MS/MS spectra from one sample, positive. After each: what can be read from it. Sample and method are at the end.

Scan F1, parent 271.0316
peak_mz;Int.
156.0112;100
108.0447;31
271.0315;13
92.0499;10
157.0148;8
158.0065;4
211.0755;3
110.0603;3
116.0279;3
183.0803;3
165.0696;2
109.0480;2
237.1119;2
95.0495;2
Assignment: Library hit: sulfamethizole; C9H10N4O2S2; [M+H]+; Cc1nnc(NS(=O)(=O)c2ccc(N)cc2)s1. It comes off at 2.2 min.
Annotated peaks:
92.0499 C6H6N+
108.0447 C6H6NO+
116.0279 C3H6N3S+
156.0112 C6H6NO2S+
271.0315 precursor

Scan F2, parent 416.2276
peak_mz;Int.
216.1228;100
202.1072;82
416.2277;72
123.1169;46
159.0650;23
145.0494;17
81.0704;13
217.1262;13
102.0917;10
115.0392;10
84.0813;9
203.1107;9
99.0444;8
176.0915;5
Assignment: Likely formula C20H33NO8 ([M+H]+, ion C20H34NO8+). It comes off at 2.2 min.
Annotated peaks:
81.0704 C6H9+
84.0813 C5H10N+
99.0444 C5H7O2+
102.0917 C5H12NO+
115.0392 C5H7O3+
123.1169 C9H15+
145.0494 C6H9O4+
159.0650 C7H11O4+
176.0915 C7H14NO4+
202.1072 C9H16NO4+
216.1228 C10H18NO4+
416.2277 precursor

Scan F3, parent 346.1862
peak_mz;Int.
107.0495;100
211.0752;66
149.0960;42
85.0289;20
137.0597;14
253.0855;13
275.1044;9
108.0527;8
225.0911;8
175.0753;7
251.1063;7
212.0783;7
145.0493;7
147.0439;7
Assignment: Likely formula C16H24O7 ([M+NH4]+, ion C16H28NO7+). It comes off at 2.2 min.
Structure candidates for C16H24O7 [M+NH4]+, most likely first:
Rhododendrin, CC(CCc1ccc(O)cc1)OC1OC(CO)C(O)C(O)C1O 46%
CC(O)CCc1ccc(OC2OC(CO)C(O)C(O)C2O)cc1 17%
none of these 37%
Annotated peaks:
85.0289 C4H5O2+
107.0495 C7H7O+
137.0597 C8H9O2+
145.0493 C6H9O4+
147.0439 C9H7O2+
175.0753 C11H11O2+

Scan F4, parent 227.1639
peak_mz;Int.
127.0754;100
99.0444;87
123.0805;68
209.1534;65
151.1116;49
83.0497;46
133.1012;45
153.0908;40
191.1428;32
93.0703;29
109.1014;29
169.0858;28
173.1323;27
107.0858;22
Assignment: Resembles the [M+H]+ spectrum of 7-methylidene-10-oxo-4-propan-2-ylundec-5-enoic acid (C=C(C=CC(CCC(=O)O)C(C)C)CCC(C)=O, m/z 253.1798); the precursor differs by -C2H2. Ion C13H23O3+, neutral C13H22O3. The formula is firmer than the structure. It comes off at 2.3 min.
Annotated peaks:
83.0497 C5H7O+
93.0703 C7H9+
99.0444 C5H7O2+
107.0858 C8H11+
109.1014 C8H13+
127.0754 C7H11O2+
151.1116 C10H15O+ (loss of C3H8O2)
173.1323 C13H17+ (loss of 3 H2O)
191.1428 C13H19O+ (loss of 2 H2O)
209.1534 C13H21O2+ (loss of H2O)

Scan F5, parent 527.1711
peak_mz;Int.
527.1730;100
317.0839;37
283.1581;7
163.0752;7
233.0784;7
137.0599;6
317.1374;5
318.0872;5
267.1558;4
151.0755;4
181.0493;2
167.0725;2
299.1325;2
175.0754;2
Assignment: Likely formula C22H32O13 ([M+Na]+, ion C22H32NaO13+). It comes off at 2.3 min.
Structure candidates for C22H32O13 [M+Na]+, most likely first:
COc1cc(C=CCO)cc(OC)c1OC1OC(COC2OCC(O)(CO)C2O)C(O)C(O)C1O 17%
none of these 83%
Annotated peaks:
137.0599 C8H9O2+
151.0755 C9H11O2+
163.0752 C10H11O2+
175.0754 C11H11O2+
181.0493 C9H9O4+
233.0784 C11H14NaO4+
267.1558 C13H24NaO4+
299.1325 C11H23O9+
317.0839 C11H18NaO9+
527.1730 precursor

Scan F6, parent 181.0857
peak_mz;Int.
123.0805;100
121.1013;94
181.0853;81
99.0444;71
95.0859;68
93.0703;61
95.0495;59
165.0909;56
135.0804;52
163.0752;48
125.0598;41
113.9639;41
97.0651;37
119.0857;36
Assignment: Ion formula C10H13O3+; adduct and structure open. It comes off at 2.3 min.
Annotated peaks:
93.0703 C7H9+ (loss of C3H4O3)
95.0495 C6H7O+ (loss of C4H6O2)
95.0859 C7H11+ (loss of C3H2O3)
97.0651 C6H9O+ (loss of C4H4O2)
99.0444 C5H7O2+ (loss of C5H6O)
119.0857 C9H11+ (loss of CH2O3)
125.0598 C7H9O2+ (loss of C3H4O)
163.0752 C10H11O2+ (loss of H2O)
181.0853 precursor

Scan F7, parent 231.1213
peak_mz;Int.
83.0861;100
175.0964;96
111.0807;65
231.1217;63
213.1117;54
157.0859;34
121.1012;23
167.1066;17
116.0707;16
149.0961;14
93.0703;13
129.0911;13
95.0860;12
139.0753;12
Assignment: Ion formula C11H19O5+; adduct and structure open. It comes off at 2.3 min.
Annotated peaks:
83.0861 C6H11+
93.0703 C7H9+
95.0860 C7H11+
111.0807 C7H11O+
129.0911 C7H13O2+
139.0753 C8H11O2+ (loss of C3H8O3)
157.0859 C8H13O3+ (loss of C3H6O2)
167.1066 C10H15O2+ (loss of CH2O2 + H2O)
175.0964 C8H15O4+ (loss of C3H4O)
213.1117 C11H17O4+ (loss of H2O)
231.1217 precursor

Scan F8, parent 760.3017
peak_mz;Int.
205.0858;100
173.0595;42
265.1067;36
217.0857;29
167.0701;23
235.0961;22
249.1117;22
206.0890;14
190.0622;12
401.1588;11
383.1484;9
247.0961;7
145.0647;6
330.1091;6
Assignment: Putatively Eleutheroside E (C34H46O18, [M+NH4]+): COc1cc(C2OCC3C(c4cc(OC)c(OC5OC(CO)C(O)C(O)C5O)c(OC)c4)OCC23)cc(OC)c1OC1OC(CO)C(O)C(O)C1O Isomers are not excluded. It comes off at 2.3 min.
Annotated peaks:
145.0647 C10H9O+
167.0701 C9H11O3+
173.0595 C11H9O2+
190.0622 C11H10O3+•
205.0858 C12H13O3+
217.0857 C13H13O3+
235.0961 C13H15O4+
247.0961 C14H15O4+
265.1067 C14H17O5+
383.1484 C22H23O6+
401.1588 C22H25O7+

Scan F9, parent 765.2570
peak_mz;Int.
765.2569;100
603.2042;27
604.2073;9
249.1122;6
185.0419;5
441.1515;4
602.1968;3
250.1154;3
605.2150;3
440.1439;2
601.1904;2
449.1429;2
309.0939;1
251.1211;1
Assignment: [M+Na]+, C34H46O18, COc1cc(C2OCC3C(c4cc(OC)c(OC5OC(CO)C(O)C(O)C5O)c(OC)c4)OCC23)cc(OC)c1OC1OC(CO)C(O)C(O)C1O, Eleutheroside E [level 2] Regioisomers cannot be ruled out by MS2. It comes off at 2.3 min.
Annotated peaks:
185.0419 C6H10NaO5+
441.1515 C22H26NaO8+
601.1904 C28H34NaO13+
602.1968 C28H35NaO13+•
603.2042 C28H36NaO13+
765.2569 precursor

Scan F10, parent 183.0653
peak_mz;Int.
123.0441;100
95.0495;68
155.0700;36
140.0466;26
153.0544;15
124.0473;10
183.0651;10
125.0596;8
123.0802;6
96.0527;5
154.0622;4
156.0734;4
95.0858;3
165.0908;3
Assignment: Likely formula C9H10O4 ([M+H]+, ion C9H11O4+). It comes off at 2.4 min.
Structure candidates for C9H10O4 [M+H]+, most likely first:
Syringaldehyde, COc1cc(C=O)cc(OC)c1O 29%
5-hydroxy-2,4-dimethoxybenzaldehyde, COc1cc(OC)c(C=O)cc1O 3%
4-hydroxy-2,5-dimethoxybenzaldehyde, COc1cc(C=O)c(OC)cc1O 3%
none of these 65%
Annotated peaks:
95.0495 C6H7O+ (loss of C3H4O3)
123.0441 C7H7O2+ (loss of C2H4O2)
125.0596 C7H9O2+ (loss of C2H2O2)
140.0466 C7H8O3+•
153.0544 C8H9O3+ (loss of CH2O)
155.0700 C8H11O3+ (loss of CO)
183.0651 precursor

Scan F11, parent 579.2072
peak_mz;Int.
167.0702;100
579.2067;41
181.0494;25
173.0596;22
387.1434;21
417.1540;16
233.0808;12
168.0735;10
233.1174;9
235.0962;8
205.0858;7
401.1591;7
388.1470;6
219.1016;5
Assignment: Ion formula C28H35O13+; adduct and structure open. Class: Lignan glycosides. It comes off at 2.4 min.
Structure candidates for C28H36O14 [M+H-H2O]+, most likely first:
COc1cc(C2OCC3(OC4OC(CO)C(O)C(O)C4O)C(c4cc(OC)c(O)c(OC)c4)OCC23)cc(OC)c1O 15%
none of these 85%
Annotated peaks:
167.0702 C9H11O3+
173.0596 C11H9O2+
181.0494 C9H9O4+
205.0858 C12H13O3+
219.1016 C13H15O3+
233.0808 C13H13O4+
233.1174 C14H17O3+
235.0962 C13H15O4+
387.1434 C21H23O7+
401.1591 C22H25O7+
417.1540 C22H25O8+
579.2067 precursor

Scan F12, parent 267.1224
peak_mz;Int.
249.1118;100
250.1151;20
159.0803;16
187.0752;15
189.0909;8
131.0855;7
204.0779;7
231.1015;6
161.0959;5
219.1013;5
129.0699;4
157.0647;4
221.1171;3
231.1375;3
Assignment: Likely formula C14H18O5 ([M+H]+, ion C14H19O5+). It comes off at 2.4 min.
Annotated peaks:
129.0699 C10H9+
131.0855 C10H11+
159.0803 C11H11O+
161.0959 C11H13O+
187.0752 C12H11O2+ (loss of C2H8O3)
189.0909 C12H13O2+ (loss of C2H6O3)
219.1013 C13H15O3+ (loss of CH4O2)
231.1015 C14H15O3+ (loss of 2 H2O)
249.1118 C14H17O4+ (loss of H2O)

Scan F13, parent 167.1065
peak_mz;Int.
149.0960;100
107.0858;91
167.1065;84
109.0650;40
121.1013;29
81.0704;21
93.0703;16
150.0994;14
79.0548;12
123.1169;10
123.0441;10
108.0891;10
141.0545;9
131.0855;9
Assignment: Ion formula C10H15O2+; adduct and structure open. It comes off at 2.4 min.
Annotated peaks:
79.0548 C6H7+ (loss of C4H8O2)
81.0704 C6H9+ (loss of C4H6O2)
93.0703 C7H9+ (loss of C3H6O2)
107.0858 C8H11+ (loss of C2H4O2)
109.0650 C7H9O+ (loss of C3H6O)
123.0441 C7H7O2+ (loss of C3H8)
123.1169 C9H15+ (loss of CO2)
131.0855 C10H11+ (loss of 2 H2O)
167.1065 precursor

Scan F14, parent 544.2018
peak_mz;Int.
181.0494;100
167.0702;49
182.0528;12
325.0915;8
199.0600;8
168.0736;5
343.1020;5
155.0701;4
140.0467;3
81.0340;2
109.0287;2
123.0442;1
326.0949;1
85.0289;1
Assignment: Likely formula C24H30O13 ([M+NH4]+, ion C24H34NO13+). It comes off at 2.4 min.
Structure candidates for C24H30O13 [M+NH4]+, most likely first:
COc1cc(C(=O)OCC2OC(Oc3c(OC)cc(CO)cc3OC)C(O)C(O)C2O)cc(OC)c1O (in silico) 18%
COc1cc(COC2OC(COC(=O)c3cc(OC)c(O)c(OC)c3)C(O)C(O)C2O)cc(OC)c1O (in silico) 3%
none of these 79%
Annotated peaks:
155.0701 C8H11O3+
167.0702 C9H11O3+
181.0494 C9H9O4+
199.0600 C9H11O5+
325.0915 C15H17O8+
343.1020 C15H19O9+

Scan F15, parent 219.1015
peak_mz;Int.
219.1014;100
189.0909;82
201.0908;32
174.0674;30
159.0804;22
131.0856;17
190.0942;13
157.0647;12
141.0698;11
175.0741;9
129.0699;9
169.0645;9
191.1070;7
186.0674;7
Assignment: Ion formula C13H15O3+; adduct and structure open. It comes off at 2.4 min.
Annotated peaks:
129.0699 C10H9+ (loss of C3H6O3)
131.0856 C10H11+ (loss of C3H4O3)
141.0698 C11H9+ (loss of C2H6O3)
157.0647 C11H9O+ (loss of C2H6O2)
159.0804 C11H11O+ (loss of C2H4O2)
169.0645 C12H9O+ (loss of CH6O2)
174.0674 C11H10O2+•
189.0909 C12H13O2+ (loss of CH2O)
191.1070 C12H15O2+ (loss of CO)
201.0908 C13H13O2+ (loss of H2O)
219.1014 precursor

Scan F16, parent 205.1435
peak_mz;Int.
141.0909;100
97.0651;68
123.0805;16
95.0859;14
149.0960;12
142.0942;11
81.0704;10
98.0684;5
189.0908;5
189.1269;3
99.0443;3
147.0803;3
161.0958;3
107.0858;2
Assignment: Likely formula C10H20O4 ([M+H]+, ion C10H21O4+). It comes off at 2.4 min.
Annotated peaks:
81.0704 C6H9+
95.0859 C7H11+
97.0651 C6H9O+
141.0909 C8H13O2+ (loss of C2H8O2)

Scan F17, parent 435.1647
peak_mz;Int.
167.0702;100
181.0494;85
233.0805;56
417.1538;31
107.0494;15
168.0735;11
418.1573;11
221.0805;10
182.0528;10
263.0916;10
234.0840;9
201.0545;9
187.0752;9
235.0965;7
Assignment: Likely formula C22H26O9 ([M+H]+, ion C22H27O9+). It comes off at 2.5 min.
Structure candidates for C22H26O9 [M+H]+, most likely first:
Ciwujiatone, COc1cc(C(=O)C2COC(c3cc(OC)c(O)c(OC)c3)C2CO)cc(OC)c1O 45%
COc1cc(C2OCC3C2COC3(O)c2cc(OC)c(O)c(OC)c2)cc(OC)c1O (in silico) 3%
none of these 52%
Annotated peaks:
107.0494 C7H7O+
167.0702 C9H11O3+
181.0494 C9H9O4+
187.0752 C12H11O2+
201.0545 C12H9O3+
221.0805 C12H13O4+
233.0805 C13H13O4+
235.0965 C13H15O4+
263.0916 C14H15O5+
417.1538 C22H25O8+ (loss of H2O)

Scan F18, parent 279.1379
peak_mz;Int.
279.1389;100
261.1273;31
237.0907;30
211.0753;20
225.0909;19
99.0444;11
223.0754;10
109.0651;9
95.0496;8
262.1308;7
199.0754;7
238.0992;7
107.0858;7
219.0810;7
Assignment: Ion formula C19H19O2+; adduct and structure open. It comes off at 2.5 min.
Annotated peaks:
95.0496 C6H7O+
99.0444 C5H7O2+
107.0858 C8H11+
109.0651 C7H9O+
199.0754 C13H11O2+ (loss of C6H8)
211.0753 C14H11O2+ (loss of C5H8)
219.0810 C16H11O+ (loss of C3H8O)
223.0754 C15H11O2+ (loss of C4H8)
225.0909 C15H13O2+ (loss of C4H6)
237.0907 C16H13O2+ (loss of C3H6)
238.0992 C16H14O2+•
261.1273 C19H17O+ (loss of H2O)
279.1389 precursor

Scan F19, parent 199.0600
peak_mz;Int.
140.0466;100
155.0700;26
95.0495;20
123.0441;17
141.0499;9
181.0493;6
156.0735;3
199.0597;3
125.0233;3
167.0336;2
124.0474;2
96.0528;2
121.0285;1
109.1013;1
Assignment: Neutral formula C9H10O5 ([M+H]+); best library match Syringic acid, SMILES COc1cc(C(=O)O)cc(OC)c1O. It comes off at 2.5 min.
Annotated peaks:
95.0495 C6H7O+
121.0285 C7H5O2+ (loss of C2H6O3)
123.0441 C7H7O2+ (loss of C2H4O3)
125.0233 C6H5O3+ (loss of C3H6O2)
140.0466 C7H8O3+•
155.0700 C8H11O3+ (loss of CO2)
167.0336 C8H7O4+ (loss of CH4O)
181.0493 C9H9O4+ (loss of H2O)
199.0597 precursor

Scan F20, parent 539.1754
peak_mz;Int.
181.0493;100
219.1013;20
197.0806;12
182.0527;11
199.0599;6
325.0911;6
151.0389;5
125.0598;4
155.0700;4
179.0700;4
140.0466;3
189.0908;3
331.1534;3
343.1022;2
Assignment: Ion formula C25H31O13+; adduct and structure open. It comes off at 2.6 min.
Annotated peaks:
125.0598 C7H9O2+
151.0389 C8H7O3+
155.0700 C8H11O3+
179.0700 C10H11O3+
181.0493 C9H9O4+
197.0806 C10H13O4+
199.0599 C9H11O5+
219.1013 C13H15O3+
325.0911 C15H17O8+

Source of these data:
Listed for the study as a whole: Homo sapiens, environmental samples
Mass spectrometer: Orbitrap (Q-Exactive)
Preparation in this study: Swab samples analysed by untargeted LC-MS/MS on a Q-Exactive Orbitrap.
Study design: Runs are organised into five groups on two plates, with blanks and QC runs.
Material: swab
